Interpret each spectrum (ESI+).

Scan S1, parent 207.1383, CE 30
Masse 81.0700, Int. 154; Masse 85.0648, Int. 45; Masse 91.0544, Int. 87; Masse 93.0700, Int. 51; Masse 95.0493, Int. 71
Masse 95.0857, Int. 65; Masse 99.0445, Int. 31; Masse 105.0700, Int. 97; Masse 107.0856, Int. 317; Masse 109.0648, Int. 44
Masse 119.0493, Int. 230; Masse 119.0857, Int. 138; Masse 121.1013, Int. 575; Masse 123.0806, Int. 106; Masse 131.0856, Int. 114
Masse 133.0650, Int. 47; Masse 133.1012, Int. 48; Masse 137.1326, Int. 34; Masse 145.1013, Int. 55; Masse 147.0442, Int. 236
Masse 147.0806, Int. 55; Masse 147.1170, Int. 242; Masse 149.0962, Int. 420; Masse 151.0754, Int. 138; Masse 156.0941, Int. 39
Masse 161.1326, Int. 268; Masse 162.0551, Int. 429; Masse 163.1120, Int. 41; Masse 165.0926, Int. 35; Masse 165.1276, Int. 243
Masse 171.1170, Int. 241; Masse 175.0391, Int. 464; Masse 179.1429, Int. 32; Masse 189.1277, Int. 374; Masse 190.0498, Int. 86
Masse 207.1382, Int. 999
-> Ion formula C13H19O2+; adduct and structure open. Confidence 1.00. Retention time: 2.6 min.
Peak formulas, by exact mass: m/z 207.1382 C13H19O2+ precursor | m/z 189.1277 C13H17O+ loss of H2O | m/z 179.1429 C12H19O+ loss of CO | m/z 171.1170 C13H15+ loss of 2 H2O | m/z 165.1276 C11H17O+ loss of C2H2O | m/z 163.1120 C11H15O+ loss of C2H4O | m/z 161.1326 C12H17+ loss of CH2O2 | m/z 151.0754 C9H11O2+ loss of C4H8 | m/z 149.0962 C10H13O+ loss of C3H6O | m/z 147.1170 C11H15+ loss of C2H4O2 | m/z 147.0806 C10H11O+ loss of C3H8O | m/z 145.1013 C11H13+ loss of C2H6O2 | m/z 137.1326 C10H17+ loss of C3H2O2 | m/z 133.1012 C10H13+ loss of C3H6O2 | m/z 133.0650 C9H9O+ loss of C4H10O | m/z 131.0856 C10H11+ loss of C3H8O2 | m/z 123.0806 C8H11O+ loss of C5H8O | m/z 121.1013 C9H13+ loss of C4H6O2 | m/z 119.0857 C9H11+ loss of C4H8O2 | m/z 119.0493 C8H7O+ loss of C5H12O | m/z 109.0648 C7H9O+ loss of C6H10O | m/z 107.0856 C8H11+ | m/z 105.0700 C8H9+ | m/z 99.0445 C5H7O2+ | m/z 95.0857 C7H11+ | m/z 95.0493 C6H7O+ | m/z 93.0700 C7H9+ | m/z 91.0544 C7H7+ | m/z 85.0648 C5H9O+ | m/z 81.0700 C6H9+

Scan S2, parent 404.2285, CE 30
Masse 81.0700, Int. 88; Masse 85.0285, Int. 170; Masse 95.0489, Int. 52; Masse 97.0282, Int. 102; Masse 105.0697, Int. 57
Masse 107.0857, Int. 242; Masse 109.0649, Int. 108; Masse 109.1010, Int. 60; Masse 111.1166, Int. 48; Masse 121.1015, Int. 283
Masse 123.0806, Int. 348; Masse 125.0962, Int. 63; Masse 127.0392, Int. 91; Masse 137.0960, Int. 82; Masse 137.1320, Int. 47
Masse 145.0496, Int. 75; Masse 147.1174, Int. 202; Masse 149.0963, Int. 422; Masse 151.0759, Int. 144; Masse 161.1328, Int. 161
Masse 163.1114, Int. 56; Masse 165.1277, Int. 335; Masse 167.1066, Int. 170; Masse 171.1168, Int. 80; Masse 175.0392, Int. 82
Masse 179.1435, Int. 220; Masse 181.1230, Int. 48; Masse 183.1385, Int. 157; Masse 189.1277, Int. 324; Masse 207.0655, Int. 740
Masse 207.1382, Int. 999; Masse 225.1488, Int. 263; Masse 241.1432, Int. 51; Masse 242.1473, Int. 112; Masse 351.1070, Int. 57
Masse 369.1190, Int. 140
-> Likely formula C19H30O8 ([M+NH4]+, ion C19H34NO8+). Confidence 0.99. Retention time: 2.7 min.
Peak formulas, by exact mass: m/z 241.1432 C13H21O4+ | m/z 225.1488 C13H21O3+ | m/z 207.1382 C13H19O2+ | m/z 207.0655 C11H11O4+ | m/z 189.1277 C13H17O+ | m/z 183.1385 C11H19O2+ | m/z 181.1230 C11H17O2+ | m/z 179.1435 C12H19O+ | m/z 175.0392 C10H7O3+ | m/z 171.1168 C13H15+ | m/z 167.1066 C10H15O2+ | m/z 165.1277 C11H17O+ | m/z 163.1114 C11H15O+ | m/z 161.1328 C12H17+ | m/z 151.0759 C9H11O2+ | m/z 149.0963 C10H13O+ | m/z 147.1174 C11H15+ | m/z 145.0496 C6H9O4+ | m/z 137.1320 C10H17+ | m/z 137.0960 C9H13O+ | m/z 127.0392 C6H7O3+ | m/z 125.0962 C8H13O+ | m/z 123.0806 C8H11O+ | m/z 121.1015 C9H13+ | m/z 111.1166 C8H15+ | m/z 109.1010 C8H13+ | m/z 109.0649 C7H9O+ | m/z 107.0857 C8H11+ | m/z 105.0697 C8H9+ | m/z 97.0282 C5H5O2+ | m/z 95.0489 C6H7O+ | m/z 85.0285 C4H5O2+ | m/z 81.0700 C6H9+
Possible structures for C19H30O8 [M+NH4]+ (probability): CC(=O)C=CC12OC1(C)CC(OC1OC(CO)C(O)C(O)C1O)CC2(C)C, p=0.09 | Sonchuionoside C, CC(=O)C=CC1=C(C)C(O)C(OC2OC(CO)C(O)C(O)C2O)CC1(C)C, p=0.03 | not listed, p=0.88

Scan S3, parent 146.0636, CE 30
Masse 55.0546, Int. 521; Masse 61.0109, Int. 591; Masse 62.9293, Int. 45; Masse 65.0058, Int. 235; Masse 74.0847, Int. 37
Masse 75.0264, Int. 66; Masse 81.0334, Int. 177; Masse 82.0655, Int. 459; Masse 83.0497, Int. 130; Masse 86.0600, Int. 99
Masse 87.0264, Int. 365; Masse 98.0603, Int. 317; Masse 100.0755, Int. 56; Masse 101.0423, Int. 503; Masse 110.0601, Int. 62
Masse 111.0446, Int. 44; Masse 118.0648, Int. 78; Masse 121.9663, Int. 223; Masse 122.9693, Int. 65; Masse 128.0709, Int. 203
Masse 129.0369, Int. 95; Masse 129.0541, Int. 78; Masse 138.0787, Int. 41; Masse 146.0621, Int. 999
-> Ion formula C6H12NOS+; adduct and structure open. Confidence 1.00. Retention time: 2.6 min.
Peak formulas, by exact mass: m/z 146.0621 C6H12NOS+ precursor | m/z 129.0369 C6H9OS+ loss of NH3 | m/z 110.0601 C6H8NO+ loss of H4S | m/z 101.0423 C5H9S+ loss of CH3NO | m/z 100.0755 C5H10NO+ loss of CH2S | m/z 98.0603 C5H8NO+ loss of CH4S | m/z 87.0264 C4H7S+ loss of C2H5NO | m/z 86.0600 C4H8NO+ loss of C2H4S | m/z 83.0497 C5H7O+ loss of CH5NS | m/z 82.0655 C5H8N+ loss of CH4OS | m/z 81.0334 C5H5O+ loss of CH7NS | m/z 75.0264 C3H7S+ loss of C3H5NO | m/z 65.0058 CH5OS+ loss of C5H7N | m/z 61.0109 C2H5S+ loss of C4H7NO | m/z 55.0546 C4H7+ loss of C2H5NOS

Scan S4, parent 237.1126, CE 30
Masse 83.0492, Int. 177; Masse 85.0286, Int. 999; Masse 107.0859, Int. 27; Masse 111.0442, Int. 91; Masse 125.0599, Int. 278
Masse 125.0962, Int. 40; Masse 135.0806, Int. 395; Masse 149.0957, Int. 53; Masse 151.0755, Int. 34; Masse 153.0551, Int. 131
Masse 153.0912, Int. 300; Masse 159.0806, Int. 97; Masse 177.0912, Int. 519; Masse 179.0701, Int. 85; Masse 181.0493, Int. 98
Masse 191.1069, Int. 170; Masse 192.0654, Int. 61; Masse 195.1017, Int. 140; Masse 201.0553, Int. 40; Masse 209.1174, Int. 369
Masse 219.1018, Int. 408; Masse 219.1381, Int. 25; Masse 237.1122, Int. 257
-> Likely formula C13H16O4 ([M+H]+, ion C13H17O4+). Confidence 0.81. Retention time: 2.7 min.
Peak formulas, by exact mass: m/z 237.1122 C13H17O4+ precursor | m/z 219.1018 C13H15O3+ loss of H2O | m/z 209.1174 C12H17O3+ loss of CO | m/z 195.1017 C11H15O3+ loss of C2H2O | m/z 191.1069 C12H15O2+ loss of CH2O2 | m/z 181.0493 C9H9O4+ loss of C4H8 | m/z 179.0701 C10H11O3+ loss of C3H6O | m/z 177.0912 C11H13O2+ loss of C2H4O2 | m/z 159.0806 C11H11O+ loss of C2H6O3 | m/z 153.0912 C9H13O2+ loss of C4H4O2 | m/z 153.0551 C8H9O3+ loss of C5H8O | m/z 149.0957 C10H13O+ loss of C3H4O3 | m/z 135.0806 C9H11O+ | m/z 125.0599 C7H9O2+ | m/z 111.0442 C6H7O2+ | m/z 85.0286 C4H5O2+ | m/z 83.0492 C5H7O+
Possible structures for C13H16O4 [M+H]+ (probability): CC1(C)CC(=O)C2=C(C1)OC1OC(=O)CC21C, p=0.08 | CC1(C)CC(=O)C2=C(C1)OC1(C)OC(=O)CC21, p=0.05 | not listed, p=0.87

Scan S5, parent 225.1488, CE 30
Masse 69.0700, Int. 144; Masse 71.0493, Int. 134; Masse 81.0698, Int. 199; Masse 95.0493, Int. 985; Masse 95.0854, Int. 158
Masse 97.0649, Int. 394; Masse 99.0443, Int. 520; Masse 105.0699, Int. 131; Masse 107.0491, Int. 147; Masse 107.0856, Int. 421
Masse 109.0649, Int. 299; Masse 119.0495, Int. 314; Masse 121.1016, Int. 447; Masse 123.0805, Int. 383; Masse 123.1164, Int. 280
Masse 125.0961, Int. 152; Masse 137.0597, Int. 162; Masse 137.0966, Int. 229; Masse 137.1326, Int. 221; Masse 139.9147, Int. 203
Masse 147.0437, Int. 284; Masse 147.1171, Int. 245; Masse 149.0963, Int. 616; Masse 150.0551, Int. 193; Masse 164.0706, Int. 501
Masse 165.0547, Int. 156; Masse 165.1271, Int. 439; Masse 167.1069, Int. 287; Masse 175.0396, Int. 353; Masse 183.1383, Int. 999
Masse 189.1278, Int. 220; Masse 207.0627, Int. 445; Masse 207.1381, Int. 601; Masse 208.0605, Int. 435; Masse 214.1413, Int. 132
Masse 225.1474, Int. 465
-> Ion formula C13H21O3+; adduct and structure open. Confidence 1.00. Retention time: 2.6 min.
Peak formulas, by exact mass: m/z 225.1474 C13H21O3+ precursor | m/z 207.1381 C13H19O2+ loss of H2O | m/z 189.1278 C13H17O+ loss of 2 H2O | m/z 183.1383 C11H19O2+ loss of C2H2O | m/z 167.1069 C10H15O2+ loss of C3H6O | m/z 165.1271 C11H17O+ loss of C2H4O2 | m/z 149.0963 C10H13O+ loss of C3H8O2 | m/z 147.1171 C11H15+ loss of C2H6O3 | m/z 137.1326 C10H17+ loss of C3H4O3 | m/z 137.0966 C9H13O+ loss of C4H8O2 | m/z 137.0597 C8H9O2+ loss of C5H12O | m/z 125.0961 C8H13O+ | m/z 123.1164 C9H15+ | m/z 123.0805 C8H11O+ | m/z 121.1016 C9H13+ | m/z 119.0495 C8H7O+ | m/z 109.0649 C7H9O+ | m/z 107.0856 C8H11+ | m/z 107.0491 C7H7O+ | m/z 105.0699 C8H9+ | m/z 99.0443 C5H7O2+ | m/z 97.0649 C6H9O+ | m/z 95.0854 C7H11+ | m/z 95.0493 C6H7O+ | m/z 81.0698 C6H9+ | m/z 71.0493 C4H7O+ | m/z 69.0700 C5H9+

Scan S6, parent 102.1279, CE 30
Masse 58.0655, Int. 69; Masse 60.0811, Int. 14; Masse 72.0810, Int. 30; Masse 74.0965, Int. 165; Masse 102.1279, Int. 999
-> Likely formula C6H15N ([M+H]+, ion C6H16N+). Likely class: Organonitrogen compounds. Confidence 0.92. Retention time: 2.6 min.
Peak formulas, by exact mass: m/z 102.1279 C6H16N+ precursor | m/z 74.0965 C4H12N+ loss of C2H4 | m/z 72.0810 C4H10N+ loss of C2H6 | m/z 60.0811 C3H10N+ loss of C3H6 | m/z 58.0655 C3H8N+ loss of C3H8
Possible structures for C6H15N [M+H]+ (probability): Triethylamine, CCN(CC)CC, p=0.45 | not listed, p=0.55

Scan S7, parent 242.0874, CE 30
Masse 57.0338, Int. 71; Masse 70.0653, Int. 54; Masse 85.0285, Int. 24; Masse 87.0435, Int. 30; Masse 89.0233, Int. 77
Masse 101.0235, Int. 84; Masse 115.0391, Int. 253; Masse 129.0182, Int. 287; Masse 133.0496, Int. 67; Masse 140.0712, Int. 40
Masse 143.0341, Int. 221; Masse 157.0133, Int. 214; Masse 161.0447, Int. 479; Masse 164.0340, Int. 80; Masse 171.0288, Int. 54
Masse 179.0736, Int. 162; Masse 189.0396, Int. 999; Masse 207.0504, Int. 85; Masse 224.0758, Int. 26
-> Likely formula C7H12O8 ([M+NH4]+, ion C7H16NO8+). Confidence 0.99. Retention time: 2.6 min.
Peak formulas, by exact mass: m/z 207.0504 C7H11O7+ loss of H2O + NH3 | m/z 189.0396 C7H9O6+ loss of 2 H2O + NH3 | m/z 171.0288 C7H7O5+ loss of H9NO3 | m/z 161.0447 C6H9O5+ loss of CH7NO3 | m/z 157.0133 C6H5O5+ loss of CH11NO3 | m/z 143.0341 C6H7O4+ loss of CH9NO4 | m/z 133.0496 C5H9O4+ | m/z 129.0182 C5H5O4+ | m/z 115.0391 C5H7O3+ | m/z 101.0235 C4H5O3+ | m/z 89.0233 C3H5O3+ | m/z 57.0338 C3H5O+
Possible structures for C7H12O8 [M+NH4]+ (probability): 2,3,5-trihydroxy-4-methoxyhexanedioic acid, COC(C(O)C(=O)O)C(O)C(O)C(=O)O, p=0.07 | 3,4,5,6-tetrahydroxy-4-methoxyoxane-2-carboxylic acid, COC1(O)C(O)C(O)OC(C(=O)O)C1O, p=0.04 | 3,4,5,6-tetrahydroxy-3-methoxyoxane-2-carboxylic acid, COC1(O)C(C(=O)O)OC(O)C(O)C1O, p=0.04 | 2,3,4-trihydroxy-5-methoxyhexanedioic acid, COC(C(=O)O)C(O)C(O)C(O)C(=O)O (in silico), p=0.03 | not listed, p=0.82

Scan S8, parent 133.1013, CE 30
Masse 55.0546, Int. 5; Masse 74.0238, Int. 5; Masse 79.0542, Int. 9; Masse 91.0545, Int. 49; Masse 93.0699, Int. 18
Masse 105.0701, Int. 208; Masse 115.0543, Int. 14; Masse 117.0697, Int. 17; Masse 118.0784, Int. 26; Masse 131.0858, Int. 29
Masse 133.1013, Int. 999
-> Ion formula C10H13+; adduct and structure open. Confidence 1.00. Retention time: 2.6 min.
Peak formulas, by exact mass: m/z 133.1013 C10H13+ precursor | m/z 118.0784 C9H10+• | m/z 117.0697 C9H9+ loss of CH4 | m/z 105.0701 C8H9+ loss of C2H4 | m/z 93.0699 C7H9+ loss of C3H4 | m/z 91.0545 C7H7+ loss of C3H6 | m/z 79.0542 C6H7+ loss of C4H6

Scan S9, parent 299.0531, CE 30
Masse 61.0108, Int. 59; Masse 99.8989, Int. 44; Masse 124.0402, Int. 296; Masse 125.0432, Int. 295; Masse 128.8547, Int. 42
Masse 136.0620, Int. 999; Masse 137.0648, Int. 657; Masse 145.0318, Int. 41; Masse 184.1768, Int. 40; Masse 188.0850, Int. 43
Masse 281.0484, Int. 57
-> Not annotated. Retention time: 2.6 min.

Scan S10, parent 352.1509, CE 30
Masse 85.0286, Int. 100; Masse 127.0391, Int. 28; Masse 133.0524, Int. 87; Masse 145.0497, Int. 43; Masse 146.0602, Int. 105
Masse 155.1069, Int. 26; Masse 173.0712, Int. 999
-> Likely formula C16H18N2O6 ([M+NH4]+, ion C16H22N3O6+). Confidence 0.99. Retention time: 2.7 min.
Peak formulas, by exact mass: m/z 173.0712 C10H9N2O+ | m/z 146.0602 C9H8NO+ | m/z 145.0497 C6H9O4+ | m/z 85.0286 C4H5O2+
Possible structures for C16H18N2O6 [M+NH4]+ (probability): Cappariloside A, N#CCc1c[nH]c2cccc(OC3OC(CO)C(O)C(O)C3O)c12, p=0.23 | N#CCc1c[nH]c2cc(OC3OC(CO)C(O)C(O)C3O)ccc12, p=0.08 | not listed, p=0.69

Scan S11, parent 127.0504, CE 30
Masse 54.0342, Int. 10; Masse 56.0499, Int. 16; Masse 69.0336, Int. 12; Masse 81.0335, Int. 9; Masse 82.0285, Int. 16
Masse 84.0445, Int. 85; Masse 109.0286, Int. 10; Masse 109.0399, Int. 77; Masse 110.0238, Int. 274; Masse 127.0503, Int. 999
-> Putatively Thymine (C5H6N2O2, [M+H]+): Cc1cnc(O)nc1O. (Organoheterocyclic compounds > Diazines). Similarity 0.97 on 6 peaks. Retention time: 2.6 min.
Peak formulas, by exact mass: m/z 127.0503 C5H7N2O2+ precursor | m/z 110.0238 C5H4NO2+ loss of NH3 | m/z 109.0399 C5H5N2O+ loss of H2O | m/z 84.0445 C4H6NO+ loss of HNCO | m/z 82.0285 C4H4NO+ loss of CH3NO | m/z 56.0499 C3H6N+ loss of C2HNO2 | m/z 54.0342 C3H4N+ loss of C2H3NO2

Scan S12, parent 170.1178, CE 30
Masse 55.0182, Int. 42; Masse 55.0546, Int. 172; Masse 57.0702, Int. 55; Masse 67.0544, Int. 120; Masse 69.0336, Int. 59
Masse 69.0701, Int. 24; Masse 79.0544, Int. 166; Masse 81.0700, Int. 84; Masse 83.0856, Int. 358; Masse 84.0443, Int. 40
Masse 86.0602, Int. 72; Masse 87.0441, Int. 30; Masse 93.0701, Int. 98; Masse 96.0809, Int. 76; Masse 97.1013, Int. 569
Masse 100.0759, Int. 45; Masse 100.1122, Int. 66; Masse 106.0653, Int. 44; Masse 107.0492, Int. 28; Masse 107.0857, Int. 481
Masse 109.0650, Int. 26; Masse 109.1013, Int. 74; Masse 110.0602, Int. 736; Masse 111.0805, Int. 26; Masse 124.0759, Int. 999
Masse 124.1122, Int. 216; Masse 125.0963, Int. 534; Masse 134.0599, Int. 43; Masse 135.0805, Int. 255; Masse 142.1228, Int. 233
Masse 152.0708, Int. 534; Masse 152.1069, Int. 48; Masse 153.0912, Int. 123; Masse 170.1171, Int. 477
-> Ion formula C9H16NO2+; adduct and structure open. Confidence 0.99. Retention time: 2.7 min.
Peak formulas, by exact mass: m/z 170.1171 C9H16NO2+ precursor | m/z 153.0912 C9H13O2+ loss of NH3 | m/z 152.1069 C9H14NO+ loss of H2O | m/z 142.1228 C8H16NO+ loss of CO | m/z 135.0805 C9H11O+ loss of H2O + NH3 | m/z 125.0963 C8H13O+ loss of CH3NO | m/z 124.1122 C8H14N+ loss of CH2O2 | m/z 124.0759 C7H10NO+ loss of C2H6O | m/z 110.0602 C6H8NO+ loss of C3H8O | m/z 109.1013 C8H13+ loss of CH3NO2 | m/z 107.0857 C8H11+ loss of CH5NO2 | m/z 106.0653 C7H8N+ loss of C2H8O2 | m/z 100.1122 C6H14N+ loss of C3H2O2 | m/z 100.0759 C5H10NO+ loss of C4H6O | m/z 97.1013 C7H13+ loss of C2H3NO2 | m/z 96.0809 C6H10N+ loss of C3H6O2 | m/z 93.0701 C7H9+ loss of C2H7NO2 | m/z 86.0602 C4H8NO+ loss of C5H8O | m/z 83.0856 C6H11+ loss of C3H5NO2 | m/z 81.0700 C6H9+ loss of C3H7NO2 | m/z 79.0544 C6H7+ loss of C3H9NO2 | m/z 69.0336 C4H5O+ | m/z 67.0544 C5H7+ | m/z 57.0702 C4H9+ | m/z 55.0546 C4H7+ | m/z 55.0182 C3H3O+

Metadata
Organism or sample type: Arabidopsis thaliana
Acquired on: Thermo Q Exactive HF hybrid Orbitrap
Material: plant tissue
Method: HILIC amide, positive mode
Project: Arabidopsis Nit1 knockout metabolomics
